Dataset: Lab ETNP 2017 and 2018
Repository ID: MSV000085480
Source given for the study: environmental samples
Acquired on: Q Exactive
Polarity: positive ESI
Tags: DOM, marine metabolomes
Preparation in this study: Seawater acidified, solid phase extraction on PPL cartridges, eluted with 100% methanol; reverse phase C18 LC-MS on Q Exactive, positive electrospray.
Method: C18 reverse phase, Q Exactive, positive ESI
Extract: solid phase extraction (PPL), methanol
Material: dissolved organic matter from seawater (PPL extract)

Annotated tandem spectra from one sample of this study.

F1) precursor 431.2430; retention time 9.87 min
very strong, > 60 %: 95.0856 [C7H11+] / 107.0855 [C8H11+] / 109.1015 [C8H13+] / 111.0806 [C7H11O+] / 119.0856 [C9H11+] / 121.1016 [C9H13+] / 123.0805 [C8H11O+] / 131.0857 [C10H11+] / 135.0806 [C9H11O+] / 159.1173 [C12H15+] / 173.1322 [C13H17+] / 183.1179 [C14H15+] / 353.1734 / 381.2068 [C24H29O4+ (loss of CH6O2)]
Annotation: Composition C25H35O6+; not identified further. (p = 0.99)

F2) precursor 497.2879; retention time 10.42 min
very strong, > 60 %: 325.2740 [C20H37O3+]
medium, 5–25 %: 81.0701 [C6H9+] / 83.0857 [C6H11+] / 95.0856 [C7H11+] / 98.9843 [H4O4P+] / 109.1013 [C8H13+] / 121.1013 [C9H13+] / 155.0105 [C3H8O5P+] / 461.2672 [C23H42O7P+ (loss of 2 H2O)]
weak, ≤ 5 %: 93.0700 / 97.1015 / 107.0855 / 135.1171 [C10H15+] / 251.2379
Annotation: Likely formula C23H45O9P ([M+H]+, ion C23H46O9P+). Likely class: Glycerophospholipids. (p = 0.97)

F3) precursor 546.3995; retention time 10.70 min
very strong, > 60 %: 89.0597 / 133.0859
strong, 25–60 %: 85.1013 [C6H13+] / 121.0647 [C8H9O+] / 165.0912 [C10H13O2+] / 247.2056 [C17H27O+] / 291.2318 [C19H31O2+]
medium, 5–25 %: 87.0442 [C4H7O2+] / 104.1070 / 147.0806 [C10H11O+] / 177.1122 / 209.1170 [C12H17O3+] / 403.2326 [C20H35O8+] / 529.3735 [C29H53O8+ (loss of NH3)]
Annotation: Composition C29H56NO8+; not identified further. (p = 1.00)

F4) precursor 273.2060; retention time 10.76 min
very strong, > 60 %: 111.0441 [C6H7O2+] / 161.0811 [C7H13O4+]
strong, 25–60 %: 115.0754 [C6H11O2+] / 129.0547 [C6H9O3+] / 143.0704 [C7H11O3+]
medium, 5–25 %: 83.0493 [C5H7O+] / 97.0651 [C6H9O+] / 101.0597 [C5H9O2+] / 114.0915 / 147.0654 [C6H11O4+] / 255.1739 / 255.2115
weak, ≤ 5 %: 95.0856 [C7H11+] / 121.1014 [C9H13+]
Annotation: Likely formula C15H28O4 ([M+H]+, ion C15H29O4+). Likely class: Fatty Acyls. (p = 0.97)

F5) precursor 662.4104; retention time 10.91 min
very strong, > 60 %: 443.2643 [C23H39O8+]
strong, 25–60 %: 97.1013 [C7H13+] / 125.0962 [C8H13O+] / 203.1277 [C10H19O4+] / 521.4558
medium, 5–25 %: 81.0701 [C6H9+] / 83.0857 [C6H11+] / 95.0856 [C7H11+] / 107.0856 [C8H11+] / 109.1012 [C8H13+] / 121.1012 [C9H13+] / 135.0802 [C9H11O+] / 153.0911 [C9H13O2+] / 613.3594 [C32H53O11+ (loss of CH7NO)]
Annotation: Likely formula C33H56O12 ([M+NH4]+, ion C33H60NO12+). (p = 0.96).
Ranked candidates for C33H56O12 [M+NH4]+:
- 0.17 COC(=O)CCCCCCCC(=O)OCC(COC(=O)CCCCCCCC(=O)OC)OC(=O)CCCCCCCC(=O)OC (in silico)
- 0.83 other

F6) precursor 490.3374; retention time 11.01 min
very strong, > 60 %: 215.1281 [C11H19O4+]
strong, 25–60 %: 111.0442 [C6H7O2+] / 313.2375 [C18H33O4+]
medium, 5–25 %: 81.0701 [C6H9+] / 83.0857 [C6H11+] / 101.0599 [C5H9O2+] / 109.1013 [C8H13+] / 115.0754 [C6H11O2+] / 121.1015 [C9H13+] / 129.0545 [C6H9O3+] / 143.0702 [C7H11O3+] / 147.0652 [C6H11O4+] / 161.0810 [C7H13O4+] / 201.1119 [C10H17O4+]
Annotation: Likely formula C25H44O8 ([M+NH4]+, ion C25H48NO8+). (p = 0.97)

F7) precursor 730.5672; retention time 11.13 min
very strong, > 60 %: 115.1118 [C7H15O+] / 173.1538 [C10H21O2+]
strong, 25–60 %: 117.0911 [C6H13O2+]
medium, 5–25 %: 101.0962 [C6H13O+] / 115.0753 [C6H11O2+] / 175.1326 [C9H19O3+] / 231.1959 [C13H27O3+]
weak, ≤ 5 %: 89.0599 [C4H9O2+] / 97.1014 [C7H13+] / 109.1012 / 133.0863 [C6H13O3+] / 585.0768 / 617.8720 / 682.3743
Annotation: Likely formula C37H76O12 ([M+NH4]+, ion C37H80NO12+). (p = 0.90).
Ranked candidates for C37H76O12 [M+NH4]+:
- 0.38 CCCCOCC(C)OCC(C)OCC(C)OCC(C)OCC(C)OCC(C)OCC(C)OCC(C)OCC(C)OCC(C)OCC(C)O
- 0.13 CCCCOC(C)COC(C)COC(C)COC(C)COC(C)COC(C)COC(C)COC(C)COC(C)COC(C)COC(C)CO
- 0.03 CCCCOCCCOCCCOCCCOCCCOCCCOCCCOCCCOCCCOCCCOCCCOCCCO
- 0.46 other

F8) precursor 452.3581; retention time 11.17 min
very strong, > 60 %: 117.0546 [C5H9O3+] / 149.0234
strong, 25–60 %: 89.0598 [C4H9O2+]
medium, 5–25 %: 83.0857 [C6H11+] / 85.1014 [C6H13+] / 97.1013 [C7H13+] / 125.0962 [C8H13O+] / 133.0859 [C6H13O3+] / 140.0378 / 157.1225 [C9H17O2+] / 161.0806 [C7H13O4+] / 195.1225 [C8H19O5+] / 267.1440 [C11H23O7+] / 375.2665
Annotation: Likely formula C23H46O7 ([M+NH4]+, ion C23H50NO7+). Likely class: Carboxylic acids and derivatives. (p = 0.95)

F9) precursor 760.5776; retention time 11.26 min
very strong, > 60 %: 89.0598 [C4H9O2+]
strong, 25–60 %: 133.0860 [C6H13O3+]
medium, 5–25 %: 85.1013 [C6H13+] / 87.0442 [C4H7O2+] / 97.1014 [C7H13+] / 117.0910 [C6H13O2+] / 177.1123 [C8H17O4+] / 760.5770 [C38H82NO13+ (precursor)]
weak, ≤ 5 %: 83.0858 [C6H11+] / 107.0703 [C4H11O3+] / 130.0861 / 161.1177 / 285.2801 / 329.3060
Annotation: Likely formula C38H78O13 ([M+NH4]+, ion C38H82NO13+). Likely class: Organooxygen compounds. (p = 0.97).
Ranked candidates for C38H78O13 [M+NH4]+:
- 0.30 CCCCCCCCCCCCCCOCCOCCOCCOCCOCCOCCOCCOCCOCCOCCOCCOCCO
- 0.70 other

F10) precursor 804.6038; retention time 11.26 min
very strong, > 60 %: 89.0598 [C4H9O2+]
strong, 25–60 %: 133.0860 [C6H13O3+]
medium, 5–25 %: 85.1013 [C6H13+] / 87.0440 [C4H7O2+] / 97.1012 [C7H13+] / 117.0911 [C6H13O2+] / 177.1122 [C8H17O4+] / 285.2808
weak, ≤ 5 %: 83.0858 / 99.1168 / 113.1329 / 125.0961 / 161.1182 [C8H17O3+] / 175.0961
Annotation: Likely formula C40H82O14 ([M+NH4]+, ion C40H86NO14+). Likely class: Organooxygen compounds. (p = 0.93).
Ranked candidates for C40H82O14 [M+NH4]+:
- 0.49 CCCCCCCCCCCCCCOCCOCCOCCOCCOCCOCCOCCOCCOCCOCCOCCOCCOCCO
- 0.51 other

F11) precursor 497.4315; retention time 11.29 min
very strong, > 60 %: 100.1121 [C6H14N+] / 338.3420 [C22H44NO+]
strong, 25–60 %: 210.1490 [C12H20NO2+] / 465.4052 [C28H53N2O3+ (loss of CH4O)] / 497.4316 [C29H57N2O4+ (precursor)]
medium, 5–25 %: 83.0857 [C6H11+] / 89.0597 / 95.0855 [C7H11+] / 133.0862 / 182.1542 [C11H20NO+] / 227.1759 [C12H23N2O2+] / 228.1599 [C12H22NO3+] / 259.2018 [C13H27N2O3+] / 355.3683 [C22H47N2O+]
Annotation: Likely formula C29H56N2O4 ([M+H]+, ion C29H57N2O4+). Likely class: Fatty Acyls. (p = 0.98)

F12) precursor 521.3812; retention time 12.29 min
very strong, > 60 %: 521.3809 [C29H54NaO6+ (precursor)]
strong, 25–60 %: 225.1099 [C10H18NaO4+]
medium, 5–25 %: 385.1785
weak, ≤ 5 %: 130.0393 / 218.2648 / 453.1656
Annotation: Likely formula C29H54O6 ([M+Na]+, ion C29H54NaO6+). Likely class: Fatty Acyls. Another ion of the same compound would help confirm this. (p = 0.92)
